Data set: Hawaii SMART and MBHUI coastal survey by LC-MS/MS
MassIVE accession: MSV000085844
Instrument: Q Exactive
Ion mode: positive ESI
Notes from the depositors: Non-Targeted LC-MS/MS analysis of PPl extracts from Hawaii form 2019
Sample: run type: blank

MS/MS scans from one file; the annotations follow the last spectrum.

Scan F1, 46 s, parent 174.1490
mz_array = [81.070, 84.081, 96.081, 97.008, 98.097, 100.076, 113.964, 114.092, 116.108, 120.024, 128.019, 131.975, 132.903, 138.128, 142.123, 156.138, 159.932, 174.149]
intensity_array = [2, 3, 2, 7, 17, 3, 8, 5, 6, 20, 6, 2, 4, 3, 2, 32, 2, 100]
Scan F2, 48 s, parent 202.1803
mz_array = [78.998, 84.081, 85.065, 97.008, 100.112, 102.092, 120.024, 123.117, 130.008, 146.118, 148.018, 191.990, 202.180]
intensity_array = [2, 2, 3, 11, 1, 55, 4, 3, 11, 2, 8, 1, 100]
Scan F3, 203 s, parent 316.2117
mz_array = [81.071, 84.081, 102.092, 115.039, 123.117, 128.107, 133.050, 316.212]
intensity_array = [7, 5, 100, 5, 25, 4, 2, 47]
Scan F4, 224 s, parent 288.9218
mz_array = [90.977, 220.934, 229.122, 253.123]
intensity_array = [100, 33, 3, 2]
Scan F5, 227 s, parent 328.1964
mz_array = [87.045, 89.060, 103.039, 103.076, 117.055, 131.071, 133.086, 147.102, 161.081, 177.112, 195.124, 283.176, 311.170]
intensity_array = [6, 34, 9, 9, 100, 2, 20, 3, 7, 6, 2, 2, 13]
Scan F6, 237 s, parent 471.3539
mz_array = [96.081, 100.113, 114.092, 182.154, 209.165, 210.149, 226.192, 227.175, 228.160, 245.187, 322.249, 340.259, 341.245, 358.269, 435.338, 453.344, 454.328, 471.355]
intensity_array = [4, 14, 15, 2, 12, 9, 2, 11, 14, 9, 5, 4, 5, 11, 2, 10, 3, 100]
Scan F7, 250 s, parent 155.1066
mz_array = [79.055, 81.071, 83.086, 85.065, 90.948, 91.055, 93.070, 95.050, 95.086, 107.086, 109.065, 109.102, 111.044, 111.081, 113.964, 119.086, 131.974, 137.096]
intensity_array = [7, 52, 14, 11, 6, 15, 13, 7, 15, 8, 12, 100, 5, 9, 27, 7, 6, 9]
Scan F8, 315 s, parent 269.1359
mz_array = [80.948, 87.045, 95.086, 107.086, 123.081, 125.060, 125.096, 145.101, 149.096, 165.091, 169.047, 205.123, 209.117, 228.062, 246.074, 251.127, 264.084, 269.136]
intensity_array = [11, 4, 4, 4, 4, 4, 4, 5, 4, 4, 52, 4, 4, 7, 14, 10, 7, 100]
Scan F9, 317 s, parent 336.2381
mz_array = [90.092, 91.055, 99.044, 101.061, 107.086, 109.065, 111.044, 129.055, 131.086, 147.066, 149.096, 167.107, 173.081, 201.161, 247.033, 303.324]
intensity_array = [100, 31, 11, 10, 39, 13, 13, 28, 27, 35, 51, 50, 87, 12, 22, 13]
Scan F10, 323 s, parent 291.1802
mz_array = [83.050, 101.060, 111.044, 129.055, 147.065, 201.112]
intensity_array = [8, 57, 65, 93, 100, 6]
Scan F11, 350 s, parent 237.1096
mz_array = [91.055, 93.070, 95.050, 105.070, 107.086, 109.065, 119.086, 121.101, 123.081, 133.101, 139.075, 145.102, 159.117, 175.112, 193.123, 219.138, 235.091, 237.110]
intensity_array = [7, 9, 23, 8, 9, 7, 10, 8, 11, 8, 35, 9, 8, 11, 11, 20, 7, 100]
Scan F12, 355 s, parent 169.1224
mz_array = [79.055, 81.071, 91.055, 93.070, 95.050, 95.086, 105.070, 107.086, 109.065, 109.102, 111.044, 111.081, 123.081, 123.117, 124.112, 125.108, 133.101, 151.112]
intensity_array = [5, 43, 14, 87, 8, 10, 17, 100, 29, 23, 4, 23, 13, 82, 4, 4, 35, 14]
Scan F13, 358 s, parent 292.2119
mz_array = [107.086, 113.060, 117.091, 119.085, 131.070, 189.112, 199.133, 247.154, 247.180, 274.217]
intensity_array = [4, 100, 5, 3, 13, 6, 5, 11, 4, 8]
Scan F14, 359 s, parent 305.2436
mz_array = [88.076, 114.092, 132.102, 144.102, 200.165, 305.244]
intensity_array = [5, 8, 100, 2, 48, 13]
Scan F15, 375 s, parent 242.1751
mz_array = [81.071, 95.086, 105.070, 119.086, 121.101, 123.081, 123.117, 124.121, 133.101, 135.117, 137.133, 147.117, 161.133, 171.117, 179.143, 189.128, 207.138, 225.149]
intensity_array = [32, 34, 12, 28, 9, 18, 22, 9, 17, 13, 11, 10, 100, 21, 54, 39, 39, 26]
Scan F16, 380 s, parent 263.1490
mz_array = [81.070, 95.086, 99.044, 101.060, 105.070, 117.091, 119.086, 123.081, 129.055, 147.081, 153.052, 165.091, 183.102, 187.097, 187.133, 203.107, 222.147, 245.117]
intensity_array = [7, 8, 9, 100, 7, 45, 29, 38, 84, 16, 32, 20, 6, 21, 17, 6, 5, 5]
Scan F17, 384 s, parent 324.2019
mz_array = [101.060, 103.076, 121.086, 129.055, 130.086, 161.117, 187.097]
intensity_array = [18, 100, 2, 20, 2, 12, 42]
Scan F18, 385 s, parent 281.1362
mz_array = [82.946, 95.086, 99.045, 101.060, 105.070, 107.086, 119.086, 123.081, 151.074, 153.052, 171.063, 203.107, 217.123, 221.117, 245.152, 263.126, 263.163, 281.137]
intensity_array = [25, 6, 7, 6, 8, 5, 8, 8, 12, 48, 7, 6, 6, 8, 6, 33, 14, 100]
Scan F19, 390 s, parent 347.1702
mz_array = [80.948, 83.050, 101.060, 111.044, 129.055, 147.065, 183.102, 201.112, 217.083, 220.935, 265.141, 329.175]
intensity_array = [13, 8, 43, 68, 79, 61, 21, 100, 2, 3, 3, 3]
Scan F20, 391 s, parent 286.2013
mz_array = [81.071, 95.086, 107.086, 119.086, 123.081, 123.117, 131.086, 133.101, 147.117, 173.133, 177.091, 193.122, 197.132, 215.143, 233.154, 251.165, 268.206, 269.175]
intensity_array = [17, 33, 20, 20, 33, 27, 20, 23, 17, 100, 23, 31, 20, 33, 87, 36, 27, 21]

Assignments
F1 (174.1490): The ion is C9H20NO2+.
Chance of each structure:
Triisopropanolamine, CC(O)CN(CC(C)O)CC(C)O as [M+H-H2O]+, p=0.29
1-(2,6-dimethylmorpholin-4-yl)propan-2-ol, CC(O)CN1CC(C)OC(C)C1 as [M+H]+, p=0.05
not listed, p=0.66
Peak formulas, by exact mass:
m/z 81.070 C6H9+ (C3H11NO2 lost)
m/z 84.081 C5H10N+ (C4H10O2 lost)
m/z 96.081 C6H10N+ (C3H10O2 lost)
m/z 98.097 C6H12N+ (C3H8O2 lost)
m/z 100.076 C5H10NO+ (C4H10O lost)
m/z 114.092 C6H12NO+ (C3H8O lost)
m/z 116.108 C6H14NO+ (C3H6O lost)
m/z 138.128 C9H16N+ (2 H2O lost)
m/z 142.123 C8H16NO+ (CH4O lost)
m/z 156.138 C9H18NO+ (H2O lost)
m/z 174.149 precursor
F2 (202.1803): The ion is C11H24NO2+.
Chance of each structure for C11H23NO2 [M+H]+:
4-Hydroxy-1-(2-hydroxyethyl)-2,2,6,6-tetramethylpiperidine, CC1(C)CC(O)CC(C)(C)N1CCO, p=0.36
1-(2-hydroxyethyl)-2,2,5,5-tetramethylpiperidin-4-ol, CC1(C)CN(CCO)C(C)(C)CC1O, p=0.04
not listed, p=0.60
Peak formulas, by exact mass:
m/z 85.065 C5H9O+ (C6H15NO lost)
m/z 102.092 C5H12NO+ (C6H12O lost)
m/z 123.117 C9H15+ (C2H9NO2 lost)
m/z 202.180 precursor
F3 (316.2117): Likely formula C16H29NO5 ([M+H]+, ion C16H30NO5+). Likely class: Fatty Acyls.
Chance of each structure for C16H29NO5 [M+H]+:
COC(=O)CCC(=O)OCCN1C(C)(C)CC(O)CC1(C)C, p=0.11
CC1(C)CC(OC(=O)CCCC(=O)O)CC(C)(C)N1CCO (in silico), p=0.03
COC(=O)CCC(=O)OC1CC(C)(C)N(CCO)C(C)(C)C1 (in silico), p=0.03
not listed, p=0.83
Peak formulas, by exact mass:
m/z 81.071 C6H9+
m/z 84.081 C5H10N+
m/z 102.092 C5H12NO+
m/z 115.039 C5H7O3+
m/z 123.117 C9H15+ (C7H15NO5 lost)
m/z 316.212 precursor
F4 (288.9218): Unassigned.
F5 (328.1964): Likely formula C13H26O8 ([M+NH4]+, ion C13H30NO8+).
Chance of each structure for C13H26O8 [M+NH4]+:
O=COCCOCCOCCOCCOCCOCCO, p=0.45
COC(=O)COCCOCCOCCOCCOCCO, p=0.11
not listed, p=0.44
Peak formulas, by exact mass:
m/z 87.045 C4H7O2+
m/z 89.060 C4H9O2+
m/z 103.039 C4H7O3+
m/z 103.076 C5H11O2+
m/z 117.055 C5H9O3+
m/z 133.086 C6H13O3+ (C7H17NO5 lost)
m/z 161.081 C7H13O4+ (C6H17NO4 lost)
m/z 177.112 C8H17O4+ (C5H13NO4 lost)
m/z 311.170 C13H27O8+ (NH3 lost)
F6 (471.3539): Likely formula C24H46N4O5 ([M+H]+, ion C24H47N4O5+).
Peak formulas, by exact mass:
m/z 96.081 C6H10N+
m/z 100.113 C6H14N+
m/z 114.092 C6H12NO+
m/z 182.154 C11H20NO+
m/z 209.165 C12H21N2O+
m/z 210.149 C12H20NO2+
m/z 226.192 C12H24N3O+
m/z 228.160 C12H22NO3+
m/z 245.187 C12H25N2O3+
m/z 341.245 C18H33N2O4+ (C6H14N2O lost)
m/z 453.344 C24H45N4O4+ (H2O lost)
m/z 454.328 C24H44N3O5+ (NH3 lost)
m/z 471.355 precursor
F7 (155.1066): The ion is C9H15O2+.
Peak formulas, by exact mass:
m/z 79.055 C6H7+ (C3H8O2 lost)
m/z 81.071 C6H9+ (C3H6O2 lost)
m/z 83.086 C6H11+ (C3H4O2 lost)
m/z 85.065 C5H9O+ (C4H6O lost)
m/z 91.055 C7H7+ (C2H8O2 lost)
m/z 93.070 C7H9+ (C2H6O2 lost)
m/z 95.050 C6H7O+ (C3H8O lost)
m/z 95.086 C7H11+ (C2H4O2 lost)
m/z 107.086 C8H11+ (CH4O2 lost)
m/z 109.065 C7H9O+ (C2H6O lost)
m/z 109.102 C8H13+ (CH2O2 lost)
m/z 111.044 C6H7O2+ (C3H8 lost)
m/z 111.081 C7H11O+ (C2H4O lost)
m/z 119.086 C9H11+ (2 H2O lost)
m/z 137.096 C9H13O+ (H2O lost)
F8 (269.1359): The ion is C12H22NaO5+. This ion alone may not settle the call.
Peak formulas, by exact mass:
m/z 87.045 C4H7O2+ (C8H15NaO3 lost)
m/z 95.086 C7H11+ (C5H11NaO5 lost)
m/z 107.086 C8H11+ (C4H11NaO5 lost)
m/z 123.081 C8H11O+ (C4H11NaO4 lost)
m/z 125.060 C7H9O2+ (C5H13NaO3 lost)
m/z 125.096 C8H13O+ (C4H9NaO4 lost)
m/z 145.101 C11H13+ (CH9NaO5 lost)
m/z 149.096 C10H13O+ (C2H9NaO4 lost)
m/z 165.091 C10H13O2+ (C2H9NaO3 lost)
m/z 169.047 C6H10NaO4+ (C6H12O lost)
m/z 209.117 C12H17O3+ (H5NaO2 lost)
m/z 251.127 C12H20NaO4+ (H2O lost)
m/z 269.136 precursor
F9 (336.2381): Ion formula probably C16H34NO6+.
Peak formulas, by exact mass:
m/z 90.092 C4H12NO+
m/z 91.055 C7H7+
m/z 99.044 C5H7O2+
m/z 107.086 C8H11+
m/z 109.065 C7H9O+
m/z 111.044 C6H7O2+
m/z 129.055 C6H9O3+
m/z 131.086 C10H11+
m/z 147.066 C6H11O4+ (C10H23NO2 lost)
m/z 149.096 C10H13O+ (C6H21NO5 lost)
m/z 167.107 C10H15O2+ (C6H19NO4 lost)
m/z 173.081 C8H13O4+ (C8H21NO2 lost)
F10 (291.1802): Likely formula C14H26O6 ([M+H]+, ion C14H27O6+). Likely class: Fatty Acyls.
Peak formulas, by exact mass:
m/z 83.050 C5H7O+
m/z 101.060 C5H9O2+ (C9H18O4 lost)
m/z 111.044 C6H7O2+ (C8H20O4 lost)
m/z 129.055 C6H9O3+ (C8H18O3 lost)
m/z 147.065 C6H11O4+ (C8H16O2 lost)
m/z 201.112 C10H17O4+ (C4H10O2 lost)
F11 (237.1096): The ion is C11H18NaO4+. This ion alone may not settle the call.
Peak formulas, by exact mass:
m/z 91.055 C7H7+ (C4H11NaO4 lost)
m/z 93.070 C7H9+ (C4H9NaO4 lost)
m/z 95.050 C6H7O+ (C5H11NaO3 lost)
m/z 105.070 C8H9+ (C3H9NaO4 lost)
m/z 107.086 C8H11+ (C3H7NaO4 lost)
m/z 109.065 C7H9O+ (C4H9NaO3 lost)
m/z 119.086 C9H11+ (C2H7NaO4 lost)
m/z 121.101 C9H13+ (C2H5NaO4 lost)
m/z 123.081 C8H11O+ (C3H7NaO3 lost)
m/z 133.101 C10H13+ (CH5NaO4 lost)
m/z 139.075 C8H11O2+ (C3H7NaO2 lost)
m/z 145.102 C11H13+ (H5NaO4 lost)
m/z 237.110 precursor
F12 (169.1224): Likely formula C10H16O2 ([M+H]+, ion C10H17O2+).
Peak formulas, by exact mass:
m/z 79.055 C6H7+ (C4H10O2 lost)
m/z 81.071 C6H9+ (C4H8O2 lost)
m/z 91.055 C7H7+ (C3H10O2 lost)
m/z 93.070 C7H9+ (C3H8O2 lost)
m/z 95.050 C6H7O+ (C4H10O lost)
m/z 95.086 C7H11+ (C3H6O2 lost)
m/z 105.070 C8H9+ (C2H8O2 lost)
m/z 107.086 C8H11+ (C2H6O2 lost)
m/z 109.065 C7H9O+ (C3H8O lost)
m/z 109.102 C8H13+ (C2H4O2 lost)
m/z 111.044 C6H7O2+ (C4H10 lost)
m/z 111.081 C7H11O+ (C3H6O lost)
m/z 123.081 C8H11O+ (C2H6O lost)
m/z 123.117 C9H15+ (CH2O2 lost)
m/z 133.101 C10H13+ (2 H2O lost)
m/z 151.112 C10H15O+ (H2O lost)
F13 (292.2119): The ion is C14H30NO5+.
Peak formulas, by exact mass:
m/z 113.060 C6H9O2+ (C8H21NO3 lost)
m/z 117.091 C6H13O2+ (C8H17NO3 lost)
m/z 131.070 C6H11O3+ (C8H19NO2 lost)
m/z 189.112 C9H17O4+ (C5H13NO lost)
m/z 199.133 C11H19O3+ (C3H11NO2 lost)
m/z 247.154 C12H23O5+ (C2H7N lost)
F14 (305.2436): Likely formula C15H32N2O4 ([M+H]+, ion C15H33N2O4+). Likely class: Carboxylic acids and derivatives.
Peak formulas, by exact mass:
m/z 88.076 C4H10NO+
m/z 114.092 C6H12NO+ (C9H21NO3 lost)
m/z 132.102 C6H14NO2+ (C9H19NO2 lost)
m/z 200.165 C11H22NO2+ (C4H11NO2 lost)
m/z 305.244 precursor
F15 (242.1751): The ion is C13H24NO3+.
Peak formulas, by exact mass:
m/z 81.071 C6H9+ (C7H15NO3 lost)
m/z 95.086 C7H11+ (C6H13NO3 lost)
m/z 105.070 C8H9+ (C5H15NO3 lost)
m/z 119.086 C9H11+ (C4H13NO3 lost)
m/z 121.101 C9H13+ (C4H11NO3 lost)
m/z 123.081 C8H11O+ (C5H13NO2 lost)
m/z 123.117 C9H15+ (C4H9NO3 lost)
m/z 133.101 C10H13+ (C3H11NO3 lost)
m/z 135.117 C10H15+ (C3H9NO3 lost)
m/z 137.133 C10H17+ (C3H7NO3 lost)
m/z 147.117 C11H15+ (C2H9NO3 lost)
m/z 161.133 C12H17+ (CH7NO3 lost)
m/z 171.117 C13H15+ (H9NO3 lost)
m/z 179.143 C12H19O+ (CH5NO2 lost)
m/z 189.128 C13H17O+ (2 H2O + NH3 lost)
m/z 207.138 C13H19O2+ (H2O + NH3 lost)
m/z 225.149 C13H21O3+ (NH3 lost)
F16 (263.1490): Likely formula C12H22O6 ([M+H]+, ion C12H23O6+).
Peak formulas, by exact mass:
m/z 81.070 C6H9+ (C6H14O6 lost)
m/z 95.086 C7H11+ (C5H12O6 lost)
m/z 99.044 C5H7O2+ (C7H16O4 lost)
m/z 101.060 C5H9O2+ (C7H14O4 lost)
m/z 105.070 C8H9+ (C4H14O6 lost)
m/z 117.091 C6H13O2+ (C6H10O4 lost)
m/z 119.086 C9H11+ (C3H12O6 lost)
m/z 123.081 C8H11O+ (C4H12O5 lost)
m/z 129.055 C6H9O3+ (C6H14O3 lost)
m/z 147.081 C10H11O+ (C2H12O5 lost)
m/z 165.091 C10H13O2+ (C2H10O4 lost)
m/z 183.102 C10H15O3+ (C2H8O3 lost)
m/z 187.097 C9H15O4+ (C3H8O2 lost)
m/z 187.133 C10H19O3+ (C2H4O3 lost)
F17 (324.2019): Likely formula C14H26O7 ([M+NH4]+, ion C14H30NO7+).
Peak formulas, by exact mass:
m/z 101.060 C5H9O2+
m/z 103.076 C5H11O2+
m/z 129.055 C6H9O3+ (C8H21NO4 lost)
m/z 161.117 C8H17O3+ (C6H13NO4 lost)
F18 (281.1362): The ion is C13H22NaO5+. This ion alone may not settle the call.
Peak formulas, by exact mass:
m/z 95.086 C7H11+ (C6H11NaO5 lost)
m/z 99.045 C5H7O2+ (C8H15NaO3 lost)
m/z 101.060 C5H9O2+ (C8H13NaO3 lost)
m/z 105.070 C8H9+ (C5H13NaO5 lost)
m/z 107.086 C8H11+ (C5H11NaO5 lost)
m/z 119.086 C9H11+ (C4H11NaO5 lost)
m/z 123.081 C8H11O+ (C5H11NaO4 lost)
m/z 151.074 C7H12NaO2+ (C6H10O3 lost)
m/z 153.052 C6H10NaO3+ (C7H12O2 lost)
m/z 171.063 C6H12NaO4+ (C7H10O lost)
m/z 203.107 C13H15O2+ (H7NaO3 lost)
m/z 221.117 C13H17O3+ (H5NaO2 lost)
m/z 263.126 C13H20NaO4+ (H2O lost)
m/z 281.137 precursor
F19 (347.1702): Likely formula C16H26O8 ([M+H]+, ion C16H27O8+).
Chance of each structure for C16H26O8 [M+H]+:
6-[4-(5-carboxypentanoyloxy)butoxy]-6-oxohexanoic acid, O=C(O)CCCCC(=O)OCCCCOC(=O)CCCCC(=O)O, p=0.46
6-[3-(5-carboxypentanoyloxy)butoxy]-6-oxohexanoic acid, CC(CCOC(=O)CCCCC(=O)O)OC(=O)CCCCC(=O)O, p=0.15
CC(COC(=O)CCCCC(=O)O)COC(=O)CCCCC(=O)O, p=0.05
not listed, p=0.34
Peak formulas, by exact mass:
m/z 83.050 C5H7O+
m/z 101.060 C5H9O2+
m/z 111.044 C6H7O2+
m/z 129.055 C6H9O3+
m/z 147.065 C6H11O4+
m/z 183.102 C10H15O3+ (C6H12O5 lost)
m/z 201.112 C10H17O4+ (C6H10O4 lost)
F20 (286.2013): The ion is C15H28NO4+.
Peak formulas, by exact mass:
m/z 81.071 C6H9+
m/z 95.086 C7H11+ (C8H17NO4 lost)
m/z 107.086 C8H11+ (C7H17NO4 lost)
m/z 119.086 C9H11+ (C6H17NO4 lost)
m/z 123.081 C8H11O+ (C7H17NO3 lost)
m/z 123.117 C9H15+ (C6H13NO4 lost)
m/z 131.086 C10H11+ (C5H17NO4 lost)
m/z 133.101 C10H13+ (C5H15NO4 lost)
m/z 147.117 C11H15+ (C4H13NO4 lost)
m/z 173.133 C13H17+ (C2H11NO4 lost)
m/z 193.122 C12H17O2+ (C3H11NO2 lost)
m/z 197.132 C15H17+ (H11NO4 lost)
m/z 215.143 C15H19O+ (H9NO3 lost)
m/z 233.154 C15H21O2+ (2 H2O + NH3 lost)
m/z 251.165 C15H23O3+ (H2O + NH3 lost)
m/z 269.175 C15H25O4+ (NH3 lost)
